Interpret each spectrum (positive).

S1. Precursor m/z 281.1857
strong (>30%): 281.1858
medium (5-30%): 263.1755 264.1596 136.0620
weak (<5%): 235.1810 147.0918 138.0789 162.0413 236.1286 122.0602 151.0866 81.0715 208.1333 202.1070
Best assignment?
Ion formula probably C15H25N2O3+. Confidence 0.65. tR 486 s.
Annotated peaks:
  m/z 122.0602 C7H8NO+ (C8H17NO2 lost)
  m/z 138.0789 C7H10N2O+•
  m/z 147.0918 C9H11N2+ (C6H14O3 lost)
  m/z 151.0866 C8H11N2O+ (C7H14O2 lost)
  m/z 208.1333 C12H18NO2+ (C3H7NO lost)
  m/z 235.1810 C14H23N2O+ (CH2O2 lost)
  m/z 236.1286 C13H18NO3+ (C2H7N lost)
  m/z 263.1755 C15H23N2O2+ (H2O lost)
  m/z 264.1596 C15H22NO3+ (NH3 lost)
  m/z 281.1858 C15H25N2O3+ (precursor)

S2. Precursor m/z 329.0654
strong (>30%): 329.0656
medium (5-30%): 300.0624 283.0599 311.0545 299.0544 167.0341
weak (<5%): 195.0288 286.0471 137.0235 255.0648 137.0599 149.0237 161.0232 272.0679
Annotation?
The ion is C17H13O7+. Possibly formed in the source. Confidence 0.98. tR 501 s.
Annotated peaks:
  m/z 137.0235 C7H5O3+ (C10H8O4 lost)
  m/z 149.0237 C8H5O3+ (C9H8O4 lost)
  m/z 161.0232 C9H5O3+ (C8H8O4 lost)
  m/z 167.0341 C8H7O4+ (C9H6O3 lost)
  m/z 195.0288 C9H7O5+ (C8H6O2 lost)
  m/z 255.0648 C15H11O4+ (C2H2O3 lost)
  m/z 283.0599 C16H11O5+ (CH2O2 lost)
  m/z 286.0471 C15H10O6+•
  m/z 299.0544 C16H11O6+ (CH2O lost)
  m/z 300.0624 C16H12O6+•
  m/z 311.0545 C17H11O6+ (H2O lost)
  m/z 329.0656 C17H13O7+ (precursor)

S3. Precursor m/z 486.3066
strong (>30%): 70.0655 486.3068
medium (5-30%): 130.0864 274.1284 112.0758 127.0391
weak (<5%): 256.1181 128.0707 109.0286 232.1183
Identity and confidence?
The ion is C25H44NO8+. Confidence 0.95. tR 496 s.
Annotated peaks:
  m/z 70.0655 C4H8N+
  m/z 109.0286 C6H5O2+
  m/z 112.0758 C6H10NO+
  m/z 127.0391 C6H7O3+
  m/z 128.0707 C6H10NO2+
  m/z 130.0864 C6H12NO2+
  m/z 256.1181 C12H18NO5+
  m/z 274.1284 C12H20NO6+
  m/z 486.3068 C25H44NO8+ (precursor)

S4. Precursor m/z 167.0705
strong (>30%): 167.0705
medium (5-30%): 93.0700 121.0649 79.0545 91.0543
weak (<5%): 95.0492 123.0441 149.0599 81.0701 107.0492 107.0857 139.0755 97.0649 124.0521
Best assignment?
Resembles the [M+H-H2O]+ spectrum of 3-hydroxy-4,6-nonadienoic acid (CCC=CC=CC(O)CC(=O)O, m/z 153.0910); the precursor differs by +O -H2. That gives C9H11O3+. The formula is firmer than the structure. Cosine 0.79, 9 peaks. tR 480 s.
Annotated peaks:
  m/z 79.0545 C6H7+ (C3H4O3 lost)
  m/z 81.0701 C6H9+ (C3H2O3 lost)
  m/z 91.0543 C7H7+ (C2H4O3 lost)
  m/z 93.0700 C7H9+ (C2H2O3 lost)
  m/z 95.0492 C6H7O+ (C3H4O2 lost)
  m/z 107.0492 C7H7O+ (C2H4O2 lost)
  m/z 121.0649 C8H9O+ (CH2O2 lost)
  m/z 123.0441 C7H7O2+ (C2H4O lost)
  m/z 149.0599 C9H9O2+ (H2O lost)
  m/z 167.0705 C9H11O3+ (precursor)

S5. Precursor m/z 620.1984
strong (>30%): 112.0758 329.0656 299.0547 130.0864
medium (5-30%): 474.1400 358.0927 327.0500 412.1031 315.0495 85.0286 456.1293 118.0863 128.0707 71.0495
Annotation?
Ion C29H34NO14+, likely [M+H]+ of C29H33NO14; structure open. Confidence 0.93. tR 474 s.
Annotated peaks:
  m/z 71.0495 C4H7O+
  m/z 85.0286 C4H5O2+
  m/z 112.0758 C6H10NO+
  m/z 118.0863 C5H12NO2+
  m/z 128.0707 C6H10NO2+
  m/z 130.0864 C6H12NO2+
  m/z 299.0547 C16H11O6+
  m/z 315.0495 C16H11O7+
  m/z 327.0500 C17H11O7+
  m/z 329.0656 C17H13O7+
  m/z 358.0927 C18H16NO7+
  m/z 412.1031 C21H18NO8+
  m/z 456.1293 C23H22NO9+ (C6H12O5 lost)
  m/z 474.1400 C23H24NO10+ (C6H10O4 lost)

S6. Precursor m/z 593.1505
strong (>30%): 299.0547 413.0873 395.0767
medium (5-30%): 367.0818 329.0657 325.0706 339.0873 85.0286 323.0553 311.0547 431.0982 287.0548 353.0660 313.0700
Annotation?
The ion is C27H29O15+. Confidence 1.00. tR 497 s.
Annotated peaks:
  m/z 85.0286 C4H5O2+
  m/z 287.0548 C15H11O6+
  m/z 299.0547 C16H11O6+
  m/z 311.0547 C17H11O6+
  m/z 313.0700 C17H13O6+
  m/z 323.0553 C18H11O6+
  m/z 325.0706 C18H13O6+
  m/z 329.0657 C17H13O7+
  m/z 339.0873 C19H15O6+
  m/z 353.0660 C19H13O7+
  m/z 367.0818 C20H15O7+
  m/z 395.0767 C21H15O8+ (C6H14O7 lost)
  m/z 413.0873 C21H17O9+ (C6H12O6 lost)
  m/z 431.0982 C21H19O10+ (C6H10O5 lost)

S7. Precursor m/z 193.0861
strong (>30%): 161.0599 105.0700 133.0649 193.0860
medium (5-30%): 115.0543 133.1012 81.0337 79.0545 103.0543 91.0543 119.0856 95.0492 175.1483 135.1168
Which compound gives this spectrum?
The ion is C11H13O3+. Confidence 1.00. tR 501 s.
Annotated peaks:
  m/z 79.0545 C6H7+ (C5H6O3 lost)
  m/z 81.0337 C5H5O+ (C6H8O2 lost)
  m/z 91.0543 C7H7+ (C4H6O3 lost)
  m/z 95.0492 C6H7O+ (C5H6O2 lost)
  m/z 103.0543 C8H7+ (C3H6O3 lost)
  m/z 105.0700 C8H9+ (C3H4O3 lost)
  m/z 115.0543 C9H7+ (C2H6O3 lost)
  m/z 119.0856 C9H11+ (C2H2O3 lost)
  m/z 133.0649 C9H9O+ (C2H4O2 lost)
  m/z 161.0599 C10H9O2+ (CH4O lost)
  m/z 193.0860 C11H13O3+ (precursor)

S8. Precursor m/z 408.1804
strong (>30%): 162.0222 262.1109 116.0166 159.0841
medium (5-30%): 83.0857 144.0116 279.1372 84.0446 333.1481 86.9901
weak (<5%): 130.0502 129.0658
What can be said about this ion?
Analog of S-hexyl-glutathione (CCCCCCSCC(NC(=O)CCC(N)C(=O)O)C(=O)NCC(=O)O); mass difference +15.9949, +O. Likely C16H29N3O7S, observed as [M+H]+. The link is tentative. tR 496 s.
Annotated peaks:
  m/z 83.0857 C6H11+
  m/z 84.0446 C4H6NO+
  m/z 86.9901 C3H3OS+
  m/z 116.0166 C4H6NOS+
  m/z 129.0658 C5H9N2O2+
  m/z 130.0502 C5H8NO3+
  m/z 144.0116 C5H6NO2S+
  m/z 159.0841 C8H15OS+
  m/z 162.0222 C5H8NO3S+
  m/z 262.1109 C11H20NO4S+ (C5H10N2O3 lost)
  m/z 279.1372 C11H23N2O4S+ (C5H7NO3 lost)
  m/z 333.1481 C14H25N2O5S+ (C2H5NO2 lost)

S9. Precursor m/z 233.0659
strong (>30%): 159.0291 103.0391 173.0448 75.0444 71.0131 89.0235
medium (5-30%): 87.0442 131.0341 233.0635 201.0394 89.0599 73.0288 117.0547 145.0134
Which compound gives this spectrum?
The ion is C9H13O7+. Confidence 0.95. tR 484 s.
Annotated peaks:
  m/z 71.0131 C3H3O2+ (C6H10O5 lost)
  m/z 73.0288 C3H5O2+ (C6H8O5 lost)
  m/z 75.0444 C3H7O2+ (C6H6O5 lost)
  m/z 87.0442 C4H7O2+ (C5H6O5 lost)
  m/z 89.0235 C3H5O3+ (C6H8O4 lost)
  m/z 89.0599 C4H9O2+ (C5H4O5 lost)
  m/z 103.0391 C4H7O3+ (C5H6O4 lost)
  m/z 117.0547 C5H9O3+ (C4H4O4 lost)
  m/z 131.0341 C5H7O4+ (C4H6O3 lost)
  m/z 145.0134 C5H5O5+ (C4H8O2 lost)
  m/z 159.0291 C6H7O5+ (C3H6O2 lost)
  m/z 173.0448 C7H9O5+ (C2H4O2 lost)
  m/z 201.0394 C8H9O6+ (CH4O lost)
  m/z 233.0635 C9H13O7+ (precursor)

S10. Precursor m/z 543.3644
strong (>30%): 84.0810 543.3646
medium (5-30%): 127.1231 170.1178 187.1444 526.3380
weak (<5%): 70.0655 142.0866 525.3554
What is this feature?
Ion C28H51N2O8+, likely [M+H]+ of C28H50N2O8; structure open. Confidence 0.85. tR 474 s.
Annotated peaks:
  m/z 70.0655 C4H8N+
  m/z 84.0810 C5H10N+
  m/z 127.1231 C7H15N2+
  m/z 170.1178 C9H16NO2+
  m/z 187.1444 C9H19N2O2+
  m/z 526.3380 C28H48NO8+ (NH3 lost)
  m/z 543.3646 C28H51N2O8+ (precursor)

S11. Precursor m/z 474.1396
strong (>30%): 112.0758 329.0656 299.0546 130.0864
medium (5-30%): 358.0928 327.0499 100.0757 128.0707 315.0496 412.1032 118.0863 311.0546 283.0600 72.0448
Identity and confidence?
The ion is C23H24NO10+. Confidence 0.96. tR 477 s.
Annotated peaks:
  m/z 72.0448 C3H6NO+
  m/z 100.0757 C5H10NO+
  m/z 112.0758 C6H10NO+
  m/z 118.0863 C5H12NO2+
  m/z 128.0707 C6H10NO2+
  m/z 130.0864 C6H12NO2+
  m/z 283.0600 C16H11O5+ (C7H13NO5 lost)
  m/z 299.0546 C16H11O6+ (C7H13NO4 lost)
  m/z 311.0546 C17H11O6+ (C6H13NO4 lost)
  m/z 315.0496 C16H11O7+ (C7H13NO3 lost)
  m/z 327.0499 C17H11O7+ (C6H13NO3 lost)
  m/z 329.0656 C17H13O7+ (C6H11NO3 lost)
  m/z 358.0928 C18H16NO7+ (C5H8O3 lost)
  m/z 412.1032 C21H18NO8+ (C2H6O2 lost)

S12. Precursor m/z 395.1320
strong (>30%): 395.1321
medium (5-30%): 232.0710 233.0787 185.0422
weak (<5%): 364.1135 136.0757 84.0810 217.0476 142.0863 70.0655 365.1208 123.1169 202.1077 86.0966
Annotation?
Syringin, C17H24O9, [M+Na]+, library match (level 2). SMILES COc1cc(C=CCO)cc(OC)c1OC1OC(CO)C(O)C(O)C1O A positional isomer or stereoisomer could give the same spectrum. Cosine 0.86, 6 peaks. tR 480 s.
Annotated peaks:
  m/z 185.0422 C6H10NaO5+
  m/z 217.0476 C10H10NaO4+ (C7H14O5 lost)
  m/z 232.0710 C11H13NaO4+•
  m/z 233.0787 C11H14NaO4+ (C6H10O5 lost)
  m/z 364.1135 C16H21NaO8+•
  m/z 365.1208 C16H22NaO8+ (CH2O lost)
  m/z 395.1321 C17H24NaO9+ (precursor)

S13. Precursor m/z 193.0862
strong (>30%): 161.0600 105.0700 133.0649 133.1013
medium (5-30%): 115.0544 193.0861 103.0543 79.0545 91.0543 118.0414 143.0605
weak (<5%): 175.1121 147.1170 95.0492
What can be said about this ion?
The ion is C11H13O3+. Confidence 1.00. tR 479 s.
Annotated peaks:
  m/z 79.0545 C6H7+ (C5H6O3 lost)
  m/z 91.0543 C7H7+ (C4H6O3 lost)
  m/z 103.0543 C8H7+ (C3H6O3 lost)
  m/z 105.0700 C8H9+ (C3H4O3 lost)
  m/z 115.0544 C9H7+ (C2H6O3 lost)
  m/z 133.0649 C9H9O+ (C2H4O2 lost)
  m/z 161.0600 C10H9O2+ (CH4O lost)
  m/z 193.0861 C11H13O3+ (precursor)

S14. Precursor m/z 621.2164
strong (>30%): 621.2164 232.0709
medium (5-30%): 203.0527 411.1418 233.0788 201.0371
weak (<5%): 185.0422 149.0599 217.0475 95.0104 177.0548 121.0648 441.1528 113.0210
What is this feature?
Ion C28H38NaO14+, likely [M+Na]+ of C28H38O14; structure open. Confidence 0.98. tR 502 s.
Annotated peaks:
  m/z 95.0104 C3H4NaO2+
  m/z 113.0210 C3H6NaO3+
  m/z 121.0648 C8H9O+
  m/z 149.0599 C9H9O2+
  m/z 177.0548 C10H9O3+
  m/z 185.0422 C6H10NaO5+
  m/z 201.0371 C6H10NaO6+
  m/z 203.0527 C6H12NaO6+
  m/z 217.0475 C10H10NaO4+
  m/z 232.0709 C11H13NaO4+•
  m/z 233.0788 C11H14NaO4+
  m/z 411.1418 C21H24NaO7+
  m/z 441.1528 C22H26NaO8+ (C6H12O6 lost)
  m/z 621.2164 C28H38NaO14+ (precursor)
Possible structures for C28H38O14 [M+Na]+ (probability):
  COc1cc(C(OC2OC(CO)C(O)C(O)C2O)C(CO)Oc2c(OC)cc(C=CCO)cc2OC)cc(OC)c1O 0.49
  COc1cc(C(O)C(COC2OC(CO)C(O)C(O)C2O)Oc2c(OC)cc(CC=CO)cc2OC)cc(OC)c1O 0.10
  COc1cc(C(O)C(COC2C(O)OC(CO)C(O)C2O)Oc2c(OC)cc(C=CCO)cc2OC)cc(OC)c1O 0.04
  not listed 0.37

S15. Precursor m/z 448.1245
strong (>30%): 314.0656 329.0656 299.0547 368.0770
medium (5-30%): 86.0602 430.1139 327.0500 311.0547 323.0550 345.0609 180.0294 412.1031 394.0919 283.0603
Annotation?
The ion is C21H22NO10+. Class: Flavonoids. Confidence 1.00. tR 475 s.
Annotated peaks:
  m/z 86.0602 C4H8NO+
  m/z 180.0294 C8H6NO4+
  m/z 283.0603 C16H11O5+ (C5H11NO5 lost)
  m/z 299.0547 C16H11O6+ (C5H11NO4 lost)
  m/z 311.0547 C17H11O6+ (C4H11NO4 lost)
  m/z 314.0656 C16H12NO6+ (C5H10O4 lost)
  m/z 323.0550 C18H11O6+ (C3H11NO4 lost)
  m/z 327.0500 C17H11O7+ (C4H11NO3 lost)
  m/z 329.0656 C17H13O7+ (C4H9NO3 lost)
  m/z 345.0609 C17H13O8+ (C4H9NO2 lost)
  m/z 368.0770 C19H14NO7+ (C2H8O3 lost)
  m/z 394.0919 C21H16NO7+ (3 H2O lost)
  m/z 412.1031 C21H18NO8+ (2 H2O lost)
  m/z 430.1139 C21H20NO9+ (H2O lost)

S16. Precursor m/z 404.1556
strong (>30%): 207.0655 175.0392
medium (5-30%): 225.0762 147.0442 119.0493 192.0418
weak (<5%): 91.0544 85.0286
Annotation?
Ion C17H26NO10+, likely [M+NH4]+ of C17H22O10; structure open. Confidence 1.00. tR 497 s.
Annotated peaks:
  m/z 85.0286 C4H5O2+
  m/z 91.0544 C7H7+
  m/z 119.0493 C8H7O+
  m/z 147.0442 C9H7O2+
  m/z 175.0392 C10H7O3+
  m/z 207.0655 C11H11O4+ (C6H15NO6 lost)
  m/z 225.0762 C11H13O5+ (C6H13NO5 lost)
Possible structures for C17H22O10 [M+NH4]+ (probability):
  Sinapic acid O-glucoside, COc1cc(C=CC(=O)O)cc(OC)c1OC1OC(CO)C(O)C(O)C1O 0.44
  Sinapoylhexoside, COc1cc(C=CC(=O)OC2OC(CO)C(O)C(O)C2O)cc(OC)c1O 0.40
  not listed 0.16

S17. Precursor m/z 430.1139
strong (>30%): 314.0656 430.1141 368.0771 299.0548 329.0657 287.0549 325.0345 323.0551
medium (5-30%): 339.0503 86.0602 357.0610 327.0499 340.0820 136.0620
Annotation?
Ion formula probably C21H20NO9+. Confidence 0.79. tR 482 s.
Annotated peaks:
  m/z 86.0602 C4H8NO+
  m/z 287.0549 C15H11O6+ (C6H9NO3 lost)
  m/z 299.0548 C16H11O6+ (C5H9NO3 lost)
  m/z 314.0656 C16H12NO6+ (C5H8O3 lost)
  m/z 323.0551 C18H11O6+ (C3H9NO3 lost)
  m/z 325.0345 C17H9O7+ (C4H11NO2 lost)
  m/z 327.0499 C17H11O7+ (C4H9NO2 lost)
  m/z 329.0657 C17H13O7+ (C4H7NO2 lost)
  m/z 339.0503 C18H11O7+ (C3H9NO2 lost)
  m/z 340.0820 C18H14NO6+ (C3H6O3 lost)
  m/z 357.0610 C18H13O8+ (C3H7NO lost)
  m/z 368.0771 C19H14NO7+ (C2H6O2 lost)
  m/z 430.1141 C21H20NO9+ (precursor)

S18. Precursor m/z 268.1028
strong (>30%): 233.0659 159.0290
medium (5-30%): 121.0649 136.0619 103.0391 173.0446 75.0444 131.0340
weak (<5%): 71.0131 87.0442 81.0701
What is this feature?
Ion C9H18NO8+, likely [M+NH4]+ of C9H14O8; structure open. Confidence 0.99. tR 478 s.
Annotated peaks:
  m/z 71.0131 C3H3O2+ (C6H15NO6 lost)
  m/z 75.0444 C3H7O2+ (C6H11NO6 lost)
  m/z 103.0391 C4H7O3+ (C5H11NO5 lost)
  m/z 121.0649 C8H9O+ (CH9NO7 lost)
  m/z 131.0340 C5H7O4+ (C4H11NO4 lost)
  m/z 159.0290 C6H7O5+ (C3H11NO3 lost)
  m/z 173.0446 C7H9O5+ (C2H9NO3 lost)
  m/z 233.0659 C9H13O7+ (H2O + NH3 lost)

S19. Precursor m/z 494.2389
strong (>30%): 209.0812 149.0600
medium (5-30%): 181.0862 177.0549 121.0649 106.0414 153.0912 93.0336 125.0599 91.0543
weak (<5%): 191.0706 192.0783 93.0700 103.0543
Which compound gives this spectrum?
Ion C25H36NO9+, likely [M+NH4]+ of C25H32O9; structure open. Confidence 0.98. tR 500 s.
Annotated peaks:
  m/z 91.0543 C7H7+
  m/z 93.0336 C6H5O+
  m/z 106.0414 C7H6O+•
  m/z 121.0649 C8H9O+
  m/z 125.0599 C7H9O2+
  m/z 149.0600 C9H9O2+
  m/z 153.0912 C9H13O2+
  m/z 177.0549 C10H9O3+
  m/z 181.0862 C10H13O3+
  m/z 191.0706 C11H11O3+
  m/z 209.0812 C11H13O4+
Possible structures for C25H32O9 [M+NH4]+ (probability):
  COc1cc(C(OC(C)=O)C(C)Oc2c(OC)cc(C=CCO)cc2OC)cc(OC)c1OC 0.12
  not listed 0.88

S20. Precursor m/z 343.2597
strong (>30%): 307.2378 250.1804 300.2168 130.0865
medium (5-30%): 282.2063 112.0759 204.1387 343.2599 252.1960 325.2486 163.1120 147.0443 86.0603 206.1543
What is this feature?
Ion C18H35N2O4+, likely [M+H]+ of C18H34N2O4; structure open. Confidence 0.79. tR 487 s.
Annotated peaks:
  m/z 86.0603 C4H8NO+
  m/z 112.0759 C6H10NO+
  m/z 130.0865 C6H12NO2+
  m/z 147.0443 C9H7O2+ (C9H28N2O2 lost)
  m/z 163.1120 C11H15O+ (C7H20N2O3 lost)
  m/z 250.1804 C15H24NO2+ (C3H11NO2 lost)
  m/z 252.1960 C15H26NO2+ (C3H9NO2 lost)
  m/z 282.2063 C16H28NO3+ (C2H7NO lost)
  m/z 300.2168 C16H30NO4+ (C2H5N lost)
  m/z 307.2378 C18H31N2O2+ (2 H2O lost)
  m/z 325.2486 C18H33N2O3+ (H2O lost)
  m/z 343.2599 C18H35N2O4+ (precursor)

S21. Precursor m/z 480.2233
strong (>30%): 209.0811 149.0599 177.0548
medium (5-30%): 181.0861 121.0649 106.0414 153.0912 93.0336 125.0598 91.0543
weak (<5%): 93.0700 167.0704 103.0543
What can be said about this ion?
Ion C24H34NO9+, likely [M+NH4]+ of C24H30O9; structure open. Confidence 0.96. tR 482 s.
Annotated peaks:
  m/z 91.0543 C7H7+
  m/z 93.0336 C6H5O+
  m/z 93.0700 C7H9+
  m/z 106.0414 C7H6O+•
  m/z 121.0649 C8H9O+
  m/z 125.0598 C7H9O2+
  m/z 149.0599 C9H9O2+
  m/z 153.0912 C9H13O2+
  m/z 167.0704 C9H11O3+
  m/z 177.0548 C10H9O3+
  m/z 181.0861 C10H13O3+
  m/z 209.0811 C11H13O4+

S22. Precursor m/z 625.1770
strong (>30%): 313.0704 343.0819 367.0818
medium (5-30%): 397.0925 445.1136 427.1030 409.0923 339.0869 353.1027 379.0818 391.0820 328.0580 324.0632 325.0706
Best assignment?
The ion is C28H33O16+. Confidence 1.00. tR 498 s.
Annotated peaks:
  m/z 313.0704 C17H13O6+
  m/z 325.0706 C18H13O6+
  m/z 339.0869 C19H15O6+
  m/z 343.0819 C18H15O7+
  m/z 353.1027 C20H17O6+
  m/z 367.0818 C20H15O7+
  m/z 397.0925 C21H17O8+
  m/z 427.1030 C22H19O9+ (C6H14O7 lost)
  m/z 445.1136 C22H21O10+ (C6H12O6 lost)

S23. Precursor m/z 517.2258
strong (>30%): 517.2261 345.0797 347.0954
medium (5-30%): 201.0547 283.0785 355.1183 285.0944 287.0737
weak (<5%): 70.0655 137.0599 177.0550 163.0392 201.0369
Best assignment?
Ion C22H38NaO12+, likely [M+Na]+ of C22H38O12; structure open. Confidence 0.97. tR 497 s.
Annotated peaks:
  m/z 137.0599 C8H9O2+
  m/z 201.0547 C12H9O3+
  m/z 283.0785 C11H16NaO7+
  m/z 285.0944 C11H18NaO7+
  m/z 287.0737 C10H16NaO8+
  m/z 345.0797 C12H18NaO10+ (C10H20O2 lost)
  m/z 347.0954 C12H20NaO10+ (C10H18O2 lost)
  m/z 517.2261 C22H38NaO12+ (precursor)
Possible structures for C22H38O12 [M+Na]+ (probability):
  C=CC(C)(CCC(O)C(C)(C)O)OC1OC(COC(=O)CC(C)(O)CC(=O)O)C(O)C(O)C1O (in silico) 0.11
  CC(=CCOC1OC(COC(=O)CC(C)(O)CC(=O)O)C(O)C(O)C1O)CCC(O)C(C)(C)O (in silico) 0.03
  not listed 0.86

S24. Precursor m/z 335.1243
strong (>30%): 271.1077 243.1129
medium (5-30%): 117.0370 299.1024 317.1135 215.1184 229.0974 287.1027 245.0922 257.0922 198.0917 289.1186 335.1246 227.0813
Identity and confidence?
Ion C16H19N2O6+, likely [M+H]+ of C16H18N2O6; structure open. Confidence 0.83. tR 483 s.
Annotated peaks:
  m/z 198.0917 C13H12NO+ (C3H7NO5 lost)
  m/z 215.1184 C13H15N2O+ (C3H4O5 lost)
  m/z 227.0813 C13H11N2O2+ (C3H8O4 lost)
  m/z 229.0974 C13H13N2O2+ (C3H6O4 lost)
  m/z 243.1129 C14H15N2O2+ (C2H4O4 lost)
  m/z 245.0922 C13H13N2O3+ (C3H6O3 lost)
  m/z 257.0922 C14H13N2O3+ (C2H6O3 lost)
  m/z 271.1077 C15H15N2O3+ (CH2O2 + H2O lost)
  m/z 287.1027 C15H15N2O4+ (CH4O2 lost)
  m/z 289.1186 C15H17N2O4+ (CH2O2 lost)
  m/z 299.1024 C16H15N2O4+ (2 H2O lost)
  m/z 317.1135 C16H17N2O5+ (H2O lost)
  m/z 335.1246 C16H19N2O6+ (precursor)

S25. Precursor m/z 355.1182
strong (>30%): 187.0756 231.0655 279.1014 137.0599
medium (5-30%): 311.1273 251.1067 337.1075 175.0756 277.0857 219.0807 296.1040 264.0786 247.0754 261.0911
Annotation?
The ion is C20H19O6+. Confidence 1.00. tR 486 s.
Annotated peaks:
  m/z 137.0599 C8H9O2+
  m/z 175.0756 C11H11O2+ (C9H8O4 lost)
  m/z 187.0756 C12H11O2+ (C8H8O4 lost)
  m/z 219.0807 C16H11O+ (C4H8O5 lost)
  m/z 231.0655 C13H11O4+ (C7H8O2 lost)
  m/z 247.0754 C17H11O2+ (C3H8O4 lost)
  m/z 251.1067 C17H15O2+ (C3H4O4 lost)
  m/z 261.0911 C18H13O2+ (C2H6O4 lost)
  m/z 264.0786 C17H12O3+•
  m/z 277.0857 C18H13O3+ (C2H6O3 lost)
  m/z 279.1014 C18H15O3+ (C2H4O3 lost)
  m/z 296.1040 C18H16O4+•
  m/z 311.1273 C19H19O4+ (CO2 lost)
  m/z 337.1075 C20H17O5+ (H2O lost)
Possible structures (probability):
  COc1cc(C2OC(=O)C3C(c4ccc(O)c(OC)c4)OCC23)ccc1O as [M+H-H2O]+ 0.07
  COc1cc(C2c3cc(O)c(OC)cc3C(O)C3COC(=O)C23)ccc1O as [M+H-H2O]+ 0.06
  COc1cc(C2=C3C(=O)OCC3Cc3cc(OC)c(O)cc32)ccc1O as [M+H]+ (in silico) 0.03
  not listed 0.84

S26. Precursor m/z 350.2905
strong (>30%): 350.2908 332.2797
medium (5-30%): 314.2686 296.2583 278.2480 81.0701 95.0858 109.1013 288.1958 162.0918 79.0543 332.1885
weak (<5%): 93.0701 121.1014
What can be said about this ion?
Ion C18H40NO5+, likely [M+H]+ of C18H39NO5; structure open. Confidence 0.96. tR 496 s.
Annotated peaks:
  m/z 79.0543 C6H7+
  m/z 81.0701 C6H9+
  m/z 93.0701 C7H9+
  m/z 95.0858 C7H11+
  m/z 109.1013 C8H13+
  m/z 278.2480 C18H32NO+ (H8O4 lost)
  m/z 296.2583 C18H34NO2+ (3 H2O lost)
  m/z 314.2686 C18H36NO3+ (2 H2O lost)
  m/z 332.2797 C18H38NO4+ (H2O lost)
  m/z 350.2908 C18H40NO5+ (precursor)

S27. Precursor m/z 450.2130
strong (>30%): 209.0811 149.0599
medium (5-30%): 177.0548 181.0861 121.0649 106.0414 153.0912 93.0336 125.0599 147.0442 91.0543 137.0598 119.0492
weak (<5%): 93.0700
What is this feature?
Ion C23H32NO8+, likely [M+NH4]+ of C23H28O8; structure open. Confidence 0.95. tR 481 s.
Annotated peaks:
  m/z 91.0543 C7H7+
  m/z 93.0336 C6H5O+
  m/z 93.0700 C7H9+
  m/z 106.0414 C7H6O+•
  m/z 119.0492 C8H7O+
  m/z 121.0649 C8H9O+
  m/z 125.0599 C7H9O2+
  m/z 137.0598 C8H9O2+
  m/z 147.0442 C9H7O2+
  m/z 149.0599 C9H9O2+
  m/z 153.0912 C9H13O2+
  m/z 177.0548 C10H9O3+
  m/z 181.0861 C10H13O3+
  m/z 209.0811 C11H13O4+

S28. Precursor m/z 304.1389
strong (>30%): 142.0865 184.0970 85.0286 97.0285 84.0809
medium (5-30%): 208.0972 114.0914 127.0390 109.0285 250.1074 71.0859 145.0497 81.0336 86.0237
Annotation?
The ion is C13H22NO7+. Confidence 0.98. tR 475 s.
Annotated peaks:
  m/z 71.0859 C5H11+
  m/z 81.0336 C5H5O+
  m/z 84.0809 C5H10N+
  m/z 85.0286 C4H5O2+
  m/z 86.0237 C3H4NO2+
  m/z 97.0285 C5H5O2+
  m/z 109.0285 C6H5O2+ (C7H17NO5 lost)
  m/z 114.0914 C6H12NO+ (C7H10O6 lost)
  m/z 127.0390 C6H7O3+ (C7H15NO4 lost)
  m/z 142.0865 C7H12NO2+ (C6H10O5 lost)
  m/z 145.0497 C6H9O4+ (C7H13NO3 lost)
  m/z 184.0970 C9H14NO3+ (C4H8O4 lost)
  m/z 208.0972 C11H14NO3+ (C2H8O4 lost)
  m/z 250.1074 C13H16NO4+ (3 H2O lost)

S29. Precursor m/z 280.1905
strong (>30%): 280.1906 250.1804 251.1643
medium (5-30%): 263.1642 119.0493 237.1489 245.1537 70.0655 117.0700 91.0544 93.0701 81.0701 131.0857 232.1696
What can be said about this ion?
The ion is C16H26NO3+. Confidence 0.93. tR 500 s.
Annotated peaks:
  m/z 70.0655 C4H8N+
  m/z 81.0701 C6H9+ (C10H17NO3 lost)
  m/z 91.0544 C7H7+ (C9H19NO3 lost)
  m/z 93.0701 C7H9+ (C9H17NO3 lost)
  m/z 117.0700 C9H9+ (C7H17NO3 lost)
  m/z 119.0493 C8H7O+ (C8H19NO2 lost)
  m/z 131.0857 C10H11+ (C6H15NO3 lost)
  m/z 232.1696 C15H22NO+ (CH4O2 lost)
  m/z 237.1489 C14H21O3+ (C2H5N lost)
  m/z 245.1537 C16H21O2+ (H2O + NH3 lost)
  m/z 250.1804 C15H24NO2+ (CH2O lost)
  m/z 251.1643 C15H23O3+ (CH3N lost)
  m/z 263.1642 C16H23O3+ (NH3 lost)
  m/z 280.1906 C16H26NO3+ (precursor)

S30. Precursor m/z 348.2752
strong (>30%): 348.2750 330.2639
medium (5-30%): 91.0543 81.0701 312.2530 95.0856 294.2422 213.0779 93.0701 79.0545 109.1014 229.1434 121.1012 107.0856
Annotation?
Ion C18H38NO5+, likely [M+H]+ of C18H37NO5; structure open. Confidence 0.94. tR 490 s.
Annotated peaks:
  m/z 79.0545 C6H7+
  m/z 81.0701 C6H9+
  m/z 91.0543 C7H7+
  m/z 93.0701 C7H9+
  m/z 95.0856 C7H11+
  m/z 107.0856 C8H11+
  m/z 109.1014 C8H13+
  m/z 294.2422 C18H32NO2+ (3 H2O lost)
  m/z 312.2530 C18H34NO3+ (2 H2O lost)
  m/z 330.2639 C18H36NO4+ (H2O lost)
  m/z 348.2750 C18H38NO5+ (precursor)

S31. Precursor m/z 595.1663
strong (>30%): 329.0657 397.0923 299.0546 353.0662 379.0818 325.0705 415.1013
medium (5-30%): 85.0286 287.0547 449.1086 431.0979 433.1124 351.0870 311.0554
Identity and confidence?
Level 3: related to the [M+H]+ ion of isovitexin 2''-O-rhamnoside, CC1OC(OC2C(c3c(O)cc4oc(-c5ccc(O)cc5)cc(=O)c4c3O)OC(CO)C(O)C2O)C(O)C(O)C1O, with +O (+15.9949 Da). Formula C27H30O15, [M+H]+. The formula is firmer than the structure. tR 504 s.
Annotated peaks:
  m/z 85.0286 C4H5O2+
  m/z 287.0547 C15H11O6+
  m/z 299.0546 C16H11O6+
  m/z 311.0554 C17H11O6+
  m/z 325.0705 C18H13O6+
  m/z 329.0657 C17H13O7+
  m/z 351.0870 C20H15O6+
  m/z 353.0662 C19H13O7+
  m/z 397.0923 C21H17O8+ (C6H14O7 lost)
  m/z 415.1013 C21H19O9+ (C6H12O6 lost)
  m/z 431.0979 C21H19O10+ (C6H12O5 lost)
  m/z 433.1124 C21H21O10+ (C6H10O5 lost)
  m/z 449.1086 C21H21O11+ (C6H10O4 lost)

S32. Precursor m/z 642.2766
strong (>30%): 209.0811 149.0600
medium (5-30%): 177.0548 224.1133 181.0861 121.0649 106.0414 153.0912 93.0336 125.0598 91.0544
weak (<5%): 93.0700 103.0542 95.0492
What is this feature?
The ion is C30H44NO14+. Confidence 0.95. tR 476 s.
Annotated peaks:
  m/z 91.0544 C7H7+
  m/z 93.0336 C6H5O+
  m/z 106.0414 C7H6O+•
  m/z 121.0649 C8H9O+
  m/z 125.0598 C7H9O2+
  m/z 149.0600 C9H9O2+
  m/z 153.0912 C9H13O2+
  m/z 177.0548 C10H9O3+
  m/z 181.0861 C10H13O3+
  m/z 209.0811 C11H13O4+
  m/z 224.1133 C8H18NO6+

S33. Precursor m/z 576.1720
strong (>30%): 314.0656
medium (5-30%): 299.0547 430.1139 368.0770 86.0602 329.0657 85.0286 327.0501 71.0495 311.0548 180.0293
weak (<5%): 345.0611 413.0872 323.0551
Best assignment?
The ion is C27H30NO13+. This ion alone may not settle the call. Confidence 0.93. tR 474 s.
Annotated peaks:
  m/z 71.0495 C4H7O+
  m/z 85.0286 C4H5O2+
  m/z 86.0602 C4H8NO+
  m/z 180.0293 C8H6NO4+
  m/z 299.0547 C16H11O6+
  m/z 311.0548 C17H11O6+
  m/z 314.0656 C16H12NO6+
  m/z 323.0551 C18H11O6+
  m/z 327.0501 C17H11O7+
  m/z 329.0657 C17H13O7+
  m/z 345.0611 C17H13O8+
  m/z 368.0770 C19H14NO7+
  m/z 413.0872 C21H17O9+ (C6H13NO4 lost)
  m/z 430.1139 C21H20NO9+ (C6H10O4 lost)

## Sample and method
Source given for the study: Solanum lycopersicum
Mass spectrometer: Q Exactive
Extract: methanol-water (1:1)
Method: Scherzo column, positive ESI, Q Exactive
Dataset: Tomato Endophyte Positive Mode
MassIVE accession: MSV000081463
